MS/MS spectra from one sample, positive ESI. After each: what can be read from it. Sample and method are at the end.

Spectrum(id=1, charge_state="1+", pepmass=193.1224, data=[(193.122, 255, "C12H17O2+ precursor"), (176.070, 26), (175.112, 142, "C12H15O+"), (175.075, 25), (151.112, 48, "C10H15O+"), (147.117, 204, "C11H15+"), (135.080, 37), (135.044, 173, "C8H7O2+"), (134.105, 54), (133.101, 999, "C10H13+"), (133.064, 26), (131.086, 54, "C10H11+"), (119.085, 25), (111.968, 39), (107.086, 34), (105.070, 100, "C8H9+"), (91.054, 83, "C7H7+"), (58.066, 58)])
Annotation: The ion is C12H17O2+. (p = 1.00). Elutes at 2.6 min.

Spectrum(id=2, charge_state="1+", pepmass=191.1066, data=[(191.107, 470, "C12H15O2+ precursor"), (173.096, 100, "C12H13O+"), (164.115, 27), (163.112, 999, "C11H15O+"), (149.096, 252, "C10H13O+"), (147.081, 76, "C10H11O+"), (146.060, 22), (145.101, 283, "C11H13+"), (135.117, 322, "C10H15+"), (131.086, 338, "C10H11+"), (129.070, 38), (121.101, 66, "C9H13+"), (119.086, 148, "C9H11+"), (117.070, 52, "C9H9+"), (107.086, 98, "C8H11+"), (107.049, 24), (105.070, 38), (97.065, 24), (93.070, 133, "C7H9+"), (91.054, 73, "C7H7+"), (81.070, 33), (79.054, 105, "C6H7+"), (67.055, 99, "C5H7+")])
Annotation: The ion is C12H15O2+. (p = 1.00). Elutes at 2.7 min.

Spectrum(id=3, charge_state="1+", pepmass=333.1328, data=[(298.117, 57), (297.112, 604, "C18H17O4+"), (280.106, 42), (279.101, 375, "C18H15O3+"), (255.102, 72, "C16H15O3+"), (251.107, 57, "C17H15O2+"), (237.091, 64, "C16H13O2+"), (233.129, 46), (227.108, 58, "C15H15O2+"), (205.086, 192, "C12H13O3+"), (187.075, 362, "C12H11O2+"), (179.070, 86, "C10H11O3+"), (161.060, 106, "C10H9O2+"), (159.081, 40, "C11H11O+"), (149.060, 999, "C9H9O2+"), (145.065, 240, "C10H9O+"), (123.044, 412, "C7H7O2+"), (84.081, 23)])
Annotation: The ion is C18H21O6+. (p = 1.00). Elutes at 2.7 min.

Spectrum(id=4, charge_state="1+", pepmass=297.1116, data=[(297.112, 999, "C18H17O4+ precursor"), (280.105, 62), (279.101, 573, "C18H15O3+"), (261.091, 26), (255.102, 74, "C16H15O3+"), (251.106, 75, "C17H15O2+"), (250.937, 43), (237.091, 84, "C16H13O2+"), (232.928, 87), (227.107, 27, "C15H15O2+"), (223.113, 15), (213.091, 24), (209.095, 52), (198.094, 74), (188.078, 15), (187.075, 353, "C12H11O2+"), (161.060, 188, "C10H9O2+"), (159.081, 17), (158.927, 14), (149.060, 349, "C9H9O2+"), (145.065, 134, "C10H9O+"), (123.044, 670, "C7H7O2+"), (101.059, 17), (84.081, 25)])
Annotation: The ion is C18H17O4+. (p = 1.00). Elutes at 2.7 min.

Spectrum(id=5, charge_state="1+", pepmass=109.1012, data=[(109.101, 999, "C8H13+ precursor"), (107.085, 43), (96.009, 53), (87.004, 523), (86.006, 41), (81.070, 278, "C6H9+"), (81.034, 41), (79.054, 60, "C6H7+"), (77.999, 65), (72.937, 25), (69.070, 38, "C5H9+"), (68.058, 25), (67.055, 921, "C5H7+"), (55.055, 68, "C4H7+")])
Annotation: The ion is C8H13+. (p = 1.00). Elutes at 2.7 min.

Spectrum(id=6, charge_state="1+", pepmass=225.1234, data=[(225.125, 83, "C11H17N2O3+ precursor"), (208.097, 115, "C11H14NO3+"), (190.086, 246, "C11H12NO2+"), (182.118, 549, "C10H16NO2+"), (179.107, 34), (165.111, 48), (165.091, 41, "C10H13O2+"), (164.107, 999, "C10H14NO+"), (161.096, 39), (126.055, 88, "C6H8NO2+"), (120.081, 51, "C8H10N+"), (119.086, 95, "C9H11+"), (101.060, 89, "C5H9O2+"), (83.049, 51, "C5H7O+"), (82.065, 92, "C5H8N+"), (55.055, 52, "C4H7+")])
Annotation: Ion C11H17N2O3+, likely [M+H]+ of C11H16N2O3; structure open. (p = 0.86). Elutes at 2.7 min.

Spectrum(id=7, charge_state="1+", pepmass=251.1750, data=[(251.175, 999, "C14H23N2O2+ precursor"), (232.928, 26), (220.876, 13), (212.075, 13), (206.119, 15, "C12H16NO2+"), (205.170, 125, "C13H21N2+"), (198.813, 14), (151.131, 86), (150.128, 361, "C10H16N+"), (101.060, 155, "C5H9O2+"), (83.049, 26, "C5H7O+"), (59.050, 18, "C3H7O+"), (55.055, 120, "C4H7+")])
Annotation: The ion is C14H23N2O2+. (p = 0.99). Elutes at 2.8 min.

Spectrum(id=8, charge_state="1+", pepmass=520.3325, data=[(475.931, 24), (273.803, 24), (198.914, 26), (177.112, 138, "C8H17O4+ (*CCOCCOCCOCCO)"), (133.086, 614, "C6H13O3+ (*CCOCCOCCO)"), (90.064, 21), (89.060, 999, "C4H9O2+ (*CCOCCO)"), (87.044, 53, "C4H7O2+"), (84.081, 31), (70.065, 26)])
Annotation: [M+NH4]+ of undecaethylene glycol (C22H46O12); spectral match. OCCOCCOCCOCCOCCOCCOCCOCCOCCOCCOCCO. Class: Organic oxygen compounds / Organooxygen compounds. Elutes at 2.9 min.

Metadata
Organism: Rattus norvegicus
MS platform: Q Exactive
Study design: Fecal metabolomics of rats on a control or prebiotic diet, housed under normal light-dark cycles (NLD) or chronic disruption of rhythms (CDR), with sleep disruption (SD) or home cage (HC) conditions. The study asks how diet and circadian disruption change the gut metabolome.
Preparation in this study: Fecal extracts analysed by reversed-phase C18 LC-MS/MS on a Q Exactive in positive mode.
Treatment: control diet
Material: feces
Study: ONR Primary - Rat - fecal
